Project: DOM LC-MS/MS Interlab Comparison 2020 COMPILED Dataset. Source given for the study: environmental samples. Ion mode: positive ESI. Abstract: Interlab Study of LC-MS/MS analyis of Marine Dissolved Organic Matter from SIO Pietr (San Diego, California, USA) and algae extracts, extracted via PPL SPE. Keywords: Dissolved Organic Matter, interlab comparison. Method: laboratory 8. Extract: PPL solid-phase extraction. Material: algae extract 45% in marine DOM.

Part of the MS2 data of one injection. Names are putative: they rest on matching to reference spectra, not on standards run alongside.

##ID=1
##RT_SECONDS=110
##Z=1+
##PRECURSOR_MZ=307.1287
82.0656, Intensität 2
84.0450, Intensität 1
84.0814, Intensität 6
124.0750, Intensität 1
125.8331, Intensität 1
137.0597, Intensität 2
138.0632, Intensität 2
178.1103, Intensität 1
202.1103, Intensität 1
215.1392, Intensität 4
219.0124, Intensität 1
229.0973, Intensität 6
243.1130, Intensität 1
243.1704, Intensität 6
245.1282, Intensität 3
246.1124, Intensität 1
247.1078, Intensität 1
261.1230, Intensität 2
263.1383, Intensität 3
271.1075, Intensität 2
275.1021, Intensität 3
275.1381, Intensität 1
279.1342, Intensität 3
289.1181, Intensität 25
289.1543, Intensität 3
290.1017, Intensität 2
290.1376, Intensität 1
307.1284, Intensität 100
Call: The ion is C15H19N2O5+. Confidence 1.00.
Fragment ions: 82.0656 = C5H8N+; 84.0450 = C4H6NO+; 84.0814 = C5H10N+; 137.0597 = C8H9O2+; 229.0973 = C13H13N2O2+ (C2H6O3 lost); 243.1130 = C14H15N2O2+ (CH2O2 + H2O lost); 245.1282 = C14H17N2O2+ (CH2O3 lost); 246.1124 = C14H16NO3+ (CH3NO2 lost); 247.1078 = C13H15N2O3+ (C2H4O2 lost); 261.1230 = C14H17N2O3+ (CH2O2 lost); 271.1075 = C15H15N2O3+ (2 H2O lost); 275.1021 = C14H15N2O4+ (CH4O lost); 279.1342 = C14H19N2O4+ (CO lost); 289.1181 = C15H17N2O4+ (H2O lost); 290.1017 = C15H16NO5+ (NH3 lost); 307.1284 = C15H19N2O5+ (precursor)

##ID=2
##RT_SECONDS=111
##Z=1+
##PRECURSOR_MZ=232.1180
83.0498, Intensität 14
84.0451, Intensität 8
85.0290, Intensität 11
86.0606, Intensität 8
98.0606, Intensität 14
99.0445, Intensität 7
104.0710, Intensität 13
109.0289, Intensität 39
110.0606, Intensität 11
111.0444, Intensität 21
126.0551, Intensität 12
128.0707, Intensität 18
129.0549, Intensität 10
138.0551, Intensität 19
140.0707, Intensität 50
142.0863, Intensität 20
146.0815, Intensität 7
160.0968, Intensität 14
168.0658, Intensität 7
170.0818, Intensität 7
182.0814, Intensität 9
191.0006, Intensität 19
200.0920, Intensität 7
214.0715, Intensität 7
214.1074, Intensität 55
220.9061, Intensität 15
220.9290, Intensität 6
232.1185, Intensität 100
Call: Best ion formula, uncertain: C10H18NO5+. Confidence 0.79.
Fragment ions: 83.0498 = C5H7O+; 84.0451 = C4H6NO+; 85.0290 = C4H5O2+; 86.0606 = C4H8NO+; 98.0606 = C5H8NO+; 99.0445 = C5H7O2+; 104.0710 = C4H10NO2+; 109.0289 = C6H5O2+; 110.0606 = C6H8NO+; 111.0444 = C6H7O2+; 126.0551 = C6H8NO2+; 128.0707 = C6H10NO2+; 129.0549 = C6H9O3+; 138.0551 = C7H8NO2+ (C3H10O3 lost); 140.0707 = C7H10NO2+ (C3H8O3 lost); 142.0863 = C7H12NO2+ (C3H6O3 lost); 146.0815 = C6H12NO3+ (C4H6O2 lost); 160.0968 = C7H14NO3+ (C3H4O2 lost); 168.0658 = C8H10NO3+ (C2H8O2 lost); 170.0818 = C8H12NO3+ (C2H6O2 lost); 182.0814 = C9H12NO3+ (CH6O2 lost); 200.0920 = C9H14NO4+ (CH4O lost); 214.1074 = C10H16NO4+ (H2O lost); 232.1185 = C10H18NO5+ (precursor)

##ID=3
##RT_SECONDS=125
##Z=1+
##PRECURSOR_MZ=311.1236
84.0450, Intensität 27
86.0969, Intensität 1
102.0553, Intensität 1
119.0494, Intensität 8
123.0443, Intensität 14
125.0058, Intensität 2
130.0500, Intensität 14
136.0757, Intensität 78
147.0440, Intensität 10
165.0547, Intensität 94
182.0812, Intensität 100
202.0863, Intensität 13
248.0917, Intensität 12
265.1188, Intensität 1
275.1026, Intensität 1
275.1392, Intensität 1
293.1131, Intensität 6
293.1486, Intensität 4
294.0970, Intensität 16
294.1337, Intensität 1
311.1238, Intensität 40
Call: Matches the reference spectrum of Glutamyltyrosine. Formula C14H18N2O6, ion [M+H]+, structure c1(CC(NC(=O)CCC(N)C(=O)O)C(=O)O)ccc(O)cc1.
Fragment ions: 84.0450 = C4H6NO+; 102.0553 = C4H8NO2+ (piece *CCC(N)C(=O)O); 119.0494 = C8H7O+; 123.0443 = C7H7O2+; 130.0500 = C5H8NO3+ (piece *C(=O)CCC(N)C(=O)O); 136.0757 = C8H10NO+ tyrosine immonium; 147.0440 = C9H7O2+; 165.0547 = C9H9O3+ (piece *C(Cc1ccc(O)cc1)C(=O)O); 182.0812 = C9H12NO3+ (piece *NC(Cc1ccc(O)cc1)C(=O)O); 202.0863 = C12H12NO2+; 248.0917 = C13H14NO4+ (CH5NO2 lost); 294.0970 = C14H16NO6+ (NH3 lost); 311.1238 = C14H19N2O6+ (precursor)

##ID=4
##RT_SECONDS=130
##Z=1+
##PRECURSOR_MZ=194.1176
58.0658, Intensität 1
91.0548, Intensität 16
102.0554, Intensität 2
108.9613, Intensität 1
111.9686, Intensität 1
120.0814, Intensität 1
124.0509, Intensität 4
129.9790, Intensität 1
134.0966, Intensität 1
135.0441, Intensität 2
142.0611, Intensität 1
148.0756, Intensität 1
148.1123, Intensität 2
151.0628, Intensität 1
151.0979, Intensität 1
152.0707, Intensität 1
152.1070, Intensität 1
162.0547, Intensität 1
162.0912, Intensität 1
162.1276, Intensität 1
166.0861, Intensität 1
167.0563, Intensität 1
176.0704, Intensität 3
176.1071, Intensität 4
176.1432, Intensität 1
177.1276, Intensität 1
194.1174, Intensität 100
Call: The ion is C11H16NO2+. Confidence 1.00.
Fragment ions: 58.0658 = C3H8N+; 91.0548 = C7H7+; 102.0554 = C4H8NO2+ (C7H8 lost); 120.0814 = C8H10N+ (C3H6O2 lost); 134.0966 = C9H12N+ (C2H4O2 lost); 135.0441 = C8H7O2+ (C3H9N lost); 148.0756 = C9H10NO+ (C2H6O lost); 148.1123 = C10H14N+ (CH2O2 lost); 152.0707 = C8H10NO2+ (C3H6 lost); 152.1070 = C9H14NO+ (C2H2O lost); 162.0912 = C10H12NO+ (CH4O lost); 166.0861 = C9H12NO2+ (C2H4 lost); 176.1071 = C11H14NO+ (H2O lost); 194.1174 = C11H16NO2+ (precursor)

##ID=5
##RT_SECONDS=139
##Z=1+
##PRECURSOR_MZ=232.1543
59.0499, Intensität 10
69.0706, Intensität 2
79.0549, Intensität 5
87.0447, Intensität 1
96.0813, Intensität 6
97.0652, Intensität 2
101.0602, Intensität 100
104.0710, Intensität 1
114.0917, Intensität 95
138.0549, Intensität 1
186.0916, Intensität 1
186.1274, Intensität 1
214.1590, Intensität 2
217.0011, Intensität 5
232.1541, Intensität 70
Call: The ion is C11H22NO4+. Confidence 1.00.
Fragment ions: 59.0499 = C3H7O+; 79.0549 = C6H7+; 96.0813 = C6H10N+; 101.0602 = C5H9O2+; 114.0917 = C6H12NO+; 232.1541 = C11H22NO4+ (precursor)

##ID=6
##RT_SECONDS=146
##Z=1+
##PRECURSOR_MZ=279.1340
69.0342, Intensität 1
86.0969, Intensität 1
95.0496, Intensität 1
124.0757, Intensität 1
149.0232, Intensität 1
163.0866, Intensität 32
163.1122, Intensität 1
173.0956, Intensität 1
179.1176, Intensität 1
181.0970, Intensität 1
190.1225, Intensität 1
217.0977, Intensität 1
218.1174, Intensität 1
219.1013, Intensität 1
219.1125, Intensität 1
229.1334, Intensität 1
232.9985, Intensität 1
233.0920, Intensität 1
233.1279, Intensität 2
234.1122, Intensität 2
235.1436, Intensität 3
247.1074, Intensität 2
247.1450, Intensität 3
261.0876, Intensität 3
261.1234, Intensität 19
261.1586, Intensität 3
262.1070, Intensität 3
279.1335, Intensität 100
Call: Best ion formula, uncertain: C14H19N2O4+. Confidence 0.89.
Fragment ions: 163.0866 = C9H11N2O+; 181.0970 = C9H13N2O2+ (C5H6O2 lost); 218.1174 = C13H16NO2+ (CH3NO2 lost); 219.1125 = C12H15N2O2+ (C2H4O2 lost); 233.0920 = C12H13N2O3+ (C2H6O lost); 234.1122 = C13H16NO3+ (CH3NO lost); 235.1436 = C13H19N2O2+ (CO2 lost); 247.1074 = C13H15N2O3+ (CH4O lost); 261.1234 = C14H17N2O3+ (H2O lost); 262.1070 = C14H16NO4+ (NH3 lost); 279.1335 = C14H19N2O4+ (precursor)

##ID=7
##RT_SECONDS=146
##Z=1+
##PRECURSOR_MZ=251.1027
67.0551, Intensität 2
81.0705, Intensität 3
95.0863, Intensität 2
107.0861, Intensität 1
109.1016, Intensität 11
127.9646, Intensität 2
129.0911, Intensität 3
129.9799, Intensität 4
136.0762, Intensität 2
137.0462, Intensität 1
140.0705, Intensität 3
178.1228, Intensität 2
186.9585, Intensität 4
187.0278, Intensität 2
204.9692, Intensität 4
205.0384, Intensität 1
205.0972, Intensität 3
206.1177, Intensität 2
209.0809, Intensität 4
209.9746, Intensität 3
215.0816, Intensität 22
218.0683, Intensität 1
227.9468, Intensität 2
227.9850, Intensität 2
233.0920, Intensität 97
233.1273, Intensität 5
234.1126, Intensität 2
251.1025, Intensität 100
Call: The ion is C12H15N2O4+. Confidence 0.94.
Fragment ions: 109.1016 = C8H13+; 215.0816 = C12H11N2O2+ (2 H2O lost); 233.0920 = C12H13N2O3+ (H2O lost); 251.1025 = C12H15N2O4+ (precursor)

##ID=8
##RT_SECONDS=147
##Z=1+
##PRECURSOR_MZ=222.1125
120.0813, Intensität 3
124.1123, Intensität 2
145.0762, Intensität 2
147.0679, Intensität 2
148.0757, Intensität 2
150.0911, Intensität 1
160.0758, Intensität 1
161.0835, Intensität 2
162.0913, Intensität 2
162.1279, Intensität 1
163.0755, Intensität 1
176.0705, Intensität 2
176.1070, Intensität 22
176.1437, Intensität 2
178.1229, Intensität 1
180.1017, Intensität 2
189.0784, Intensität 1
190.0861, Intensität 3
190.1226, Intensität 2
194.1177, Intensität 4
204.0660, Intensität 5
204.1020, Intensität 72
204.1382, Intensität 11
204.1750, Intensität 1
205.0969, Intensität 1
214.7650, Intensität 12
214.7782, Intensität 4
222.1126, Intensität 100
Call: Ion C12H16NO3+, likely [M+H]+ of C12H15NO3; structure open. Confidence 0.90.
Fragment ions: 176.1070 = C11H14NO+ (CH2O2 lost); 194.1177 = C11H16NO2+ (CO lost); 204.1020 = C12H14NO2+ (H2O lost); 222.1126 = C12H16NO3+ (precursor)

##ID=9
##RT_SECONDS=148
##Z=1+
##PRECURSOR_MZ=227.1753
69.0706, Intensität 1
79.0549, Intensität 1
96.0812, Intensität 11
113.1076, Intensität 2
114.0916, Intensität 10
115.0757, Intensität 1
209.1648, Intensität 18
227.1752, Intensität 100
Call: The ion is C12H23N2O2+. Confidence 0.99.
Fragment ions: 69.0706 = C5H9+; 96.0812 = C6H10N+; 113.1076 = C6H13N2+; 114.0916 = C6H12NO+; 209.1648 = C12H21N2O+ (H2O lost); 227.1752 = C12H23N2O2+ (precursor)

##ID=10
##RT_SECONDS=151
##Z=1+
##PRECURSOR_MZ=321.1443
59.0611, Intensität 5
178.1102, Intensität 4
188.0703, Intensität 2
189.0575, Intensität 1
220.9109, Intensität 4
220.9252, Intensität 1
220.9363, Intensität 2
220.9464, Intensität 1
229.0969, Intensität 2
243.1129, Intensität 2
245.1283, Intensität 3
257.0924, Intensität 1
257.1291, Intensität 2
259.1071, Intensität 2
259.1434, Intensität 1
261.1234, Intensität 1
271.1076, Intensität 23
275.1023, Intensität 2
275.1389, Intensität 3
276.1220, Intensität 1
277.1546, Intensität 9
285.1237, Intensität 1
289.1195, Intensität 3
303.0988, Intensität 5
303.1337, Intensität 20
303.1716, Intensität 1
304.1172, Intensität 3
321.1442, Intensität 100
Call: Ion C16H21N2O5+, likely [M+H]+ of C16H20N2O5; structure open. Confidence 0.77.
Fragment ions: 59.0611 = C2H7N2+; 178.1102 = C10H14N2O+•; 188.0703 = C11H10NO2+; 229.0969 = C13H13N2O2+ (C3H8O3 lost); 243.1129 = C14H15N2O2+ (C2H6O3 lost); 245.1283 = C14H17N2O2+ (C2H4O3 lost); 257.0924 = C14H13N2O3+ (C2H8O2 lost); 257.1291 = C15H17N2O2+ (CH2O2 + H2O lost); 259.1071 = C14H15N2O3+ (C2H6O2 lost); 261.1234 = C14H17N2O3+ (C2H4O2 lost); 271.1076 = C15H15N2O3+ (CH6O2 lost); 275.1023 = C14H15N2O4+ (C2H6O lost); 275.1389 = C15H19N2O3+ (CH2O2 lost); 277.1546 = C15H21N2O3+ (CO2 lost); 285.1237 = C16H17N2O3+ (2 H2O lost); 289.1195 = C15H17N2O4+ (CH4O lost); 303.1337 = C16H19N2O4+ (H2O lost); 321.1442 = C16H21N2O5+ (precursor)

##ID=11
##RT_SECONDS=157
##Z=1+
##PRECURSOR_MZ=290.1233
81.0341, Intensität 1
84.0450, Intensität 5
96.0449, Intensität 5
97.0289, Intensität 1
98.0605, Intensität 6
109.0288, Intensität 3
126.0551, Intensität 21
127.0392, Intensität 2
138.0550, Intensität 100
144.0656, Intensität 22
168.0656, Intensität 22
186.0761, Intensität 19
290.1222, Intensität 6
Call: The ion is C12H20NO7+. Class: Organooxygen compounds. Confidence 1.00.
Fragment ions: 84.0450 = C4H6NO+; 96.0449 = C5H6NO+; 98.0605 = C5H8NO+; 126.0551 = C6H8NO2+; 138.0550 = C7H8NO2+; 144.0656 = C6H10NO3+; 168.0656 = C8H10NO3+; 186.0761 = C8H12NO4+; 290.1222 = C12H20NO7+ (precursor)

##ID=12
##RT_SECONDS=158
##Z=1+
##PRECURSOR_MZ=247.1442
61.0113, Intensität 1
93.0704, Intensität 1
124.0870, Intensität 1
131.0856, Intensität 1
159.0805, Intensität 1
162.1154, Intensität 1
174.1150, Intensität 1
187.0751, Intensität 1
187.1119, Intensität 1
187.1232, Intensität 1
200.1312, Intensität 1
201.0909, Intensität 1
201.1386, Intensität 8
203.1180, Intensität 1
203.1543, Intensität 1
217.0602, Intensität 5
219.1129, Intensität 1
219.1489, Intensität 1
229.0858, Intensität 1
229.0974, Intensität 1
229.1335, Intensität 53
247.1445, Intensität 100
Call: The ion is C14H19N2O2+. Confidence 1.00.
Fragment ions: 201.1386 = C13H17N2+ (CH2O2 lost); 229.1335 = C14H17N2O+ (H2O lost); 247.1445 = C14H19N2O2+ (precursor)
